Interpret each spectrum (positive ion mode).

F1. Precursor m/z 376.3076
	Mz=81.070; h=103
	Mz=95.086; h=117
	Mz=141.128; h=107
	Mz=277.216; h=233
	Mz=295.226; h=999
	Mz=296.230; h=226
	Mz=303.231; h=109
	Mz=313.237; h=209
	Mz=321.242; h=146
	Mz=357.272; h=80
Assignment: C20H42NO5+; most likely C20H38O5 as [M+NH4]+. No structure assigned. Class: Fatty Acyls. Retention 4.2 min.

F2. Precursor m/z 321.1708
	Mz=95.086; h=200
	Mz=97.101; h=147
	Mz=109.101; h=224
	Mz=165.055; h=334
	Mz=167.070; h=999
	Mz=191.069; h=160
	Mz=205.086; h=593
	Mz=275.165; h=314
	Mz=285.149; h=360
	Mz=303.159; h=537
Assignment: Composition C18H25O5+; not identified further. Retention 4.2 min.

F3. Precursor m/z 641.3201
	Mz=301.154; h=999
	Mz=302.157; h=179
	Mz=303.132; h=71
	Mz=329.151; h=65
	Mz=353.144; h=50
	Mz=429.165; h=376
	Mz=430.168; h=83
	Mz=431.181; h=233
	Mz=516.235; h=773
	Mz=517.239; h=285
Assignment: No annotation. Retention 4.3 min.

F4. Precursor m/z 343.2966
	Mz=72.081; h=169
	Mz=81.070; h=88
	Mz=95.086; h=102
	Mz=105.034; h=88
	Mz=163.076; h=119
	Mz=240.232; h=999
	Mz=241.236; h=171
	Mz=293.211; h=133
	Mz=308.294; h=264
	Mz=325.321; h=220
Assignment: Composition C19H39N2O3+; not identified further. Class: Carboxylic acids and derivatives. Retention 4.3 min.

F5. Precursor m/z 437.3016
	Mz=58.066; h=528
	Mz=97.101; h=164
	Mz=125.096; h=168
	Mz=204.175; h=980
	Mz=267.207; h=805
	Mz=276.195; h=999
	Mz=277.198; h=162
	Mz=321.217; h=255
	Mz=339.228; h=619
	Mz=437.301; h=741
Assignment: Ion formula probably C24H41N2O5+. Retention 4.3 min.

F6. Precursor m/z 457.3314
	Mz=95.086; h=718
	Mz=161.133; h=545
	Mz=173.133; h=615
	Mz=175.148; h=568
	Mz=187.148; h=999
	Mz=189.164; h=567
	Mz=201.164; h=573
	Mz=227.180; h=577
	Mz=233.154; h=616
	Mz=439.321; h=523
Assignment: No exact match. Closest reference: Platanic acid, CC(=O)C1CCC2(C(=O)O)CCC3(C)C(CCC4C5(C)CCC(O)C(C)(C)C5CCC43C)C12 ([M+H]+ 459.3469), shifted by -2.0157 (-H2). That gives C29H44O4 ([M+H]+). Reads as two fewer hydrogens (one more ring or double bond). The link is tentative. Retention 4.3 min.

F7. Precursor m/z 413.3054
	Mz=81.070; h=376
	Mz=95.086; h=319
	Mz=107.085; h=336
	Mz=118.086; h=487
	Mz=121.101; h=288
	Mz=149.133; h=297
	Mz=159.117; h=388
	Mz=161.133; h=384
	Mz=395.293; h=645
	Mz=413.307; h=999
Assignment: Composition C27H41O3+; not identified further. Retention 4.4 min.
Candidates, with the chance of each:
- Calcipotriol, C=C1C(=CC=C2CCCC3(C)C2CCC3C(C)C=CC(O)C2CC2)CC(O)CC1O as [M+H]+ 0.07
- CC(CCC(O)C(C)C(=O)O)C1CCC2C3C(O)C=C4CC(O)CCC4(C)C3CCC12C as [M+H-2H2O]+ 0.03
- not listed 0.90

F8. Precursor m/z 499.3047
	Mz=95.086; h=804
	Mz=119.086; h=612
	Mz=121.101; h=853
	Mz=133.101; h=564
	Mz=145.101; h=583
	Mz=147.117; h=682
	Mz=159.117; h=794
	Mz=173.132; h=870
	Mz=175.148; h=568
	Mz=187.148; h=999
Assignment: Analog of ilexgeninA (CC1CCC2(C(=O)O)CCC3(C)C(=CCC4C5(C)CCC(O)C(C)(C(=O)O)C5CCC43C)C2C1(C)O); mass difference -4.0313, -H4. Likely C30H42O6, observed as [M+H]+. The scaffold is a hypothesis. Retention 4.4 min.

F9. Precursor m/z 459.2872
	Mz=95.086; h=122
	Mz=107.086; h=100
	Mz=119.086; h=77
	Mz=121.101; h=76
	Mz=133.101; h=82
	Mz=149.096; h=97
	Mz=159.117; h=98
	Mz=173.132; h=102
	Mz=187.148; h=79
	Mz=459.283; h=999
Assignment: No annotation. Retention 4.4 min.

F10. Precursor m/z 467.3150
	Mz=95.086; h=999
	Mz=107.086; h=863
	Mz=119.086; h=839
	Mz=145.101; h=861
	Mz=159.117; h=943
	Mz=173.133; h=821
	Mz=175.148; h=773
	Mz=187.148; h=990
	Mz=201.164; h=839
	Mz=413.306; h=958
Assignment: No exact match. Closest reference: Asiatic Acid, CC1CCC2(C(=O)O)CCC3(C)C(=CCC4C5(C)CC(O)C(O)C(C)(CO)C5CCC43C)C2C1C ([M+H-H2O]+ 471.3469), shifted by -4.0313 (-H4). That gives C30H43O4+. The formula is firmer than the structure. Retention 4.5 min.

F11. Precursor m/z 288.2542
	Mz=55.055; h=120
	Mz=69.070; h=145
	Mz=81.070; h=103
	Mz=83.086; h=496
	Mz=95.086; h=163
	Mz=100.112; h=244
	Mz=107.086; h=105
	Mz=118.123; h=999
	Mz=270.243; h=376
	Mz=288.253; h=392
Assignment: C16H34NO3+; most likely C16H33NO3 as [M+H]+. No structure assigned. Retention 4.5 min.

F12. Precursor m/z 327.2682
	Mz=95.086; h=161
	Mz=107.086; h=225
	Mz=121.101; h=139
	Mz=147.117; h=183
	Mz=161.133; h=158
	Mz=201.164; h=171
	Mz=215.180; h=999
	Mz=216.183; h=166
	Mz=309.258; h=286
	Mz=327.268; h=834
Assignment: Composition C23H35O+; not identified further. Retention 4.5 min.

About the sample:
Source: Mus musculus
MS platform: Q Exactive
Sample: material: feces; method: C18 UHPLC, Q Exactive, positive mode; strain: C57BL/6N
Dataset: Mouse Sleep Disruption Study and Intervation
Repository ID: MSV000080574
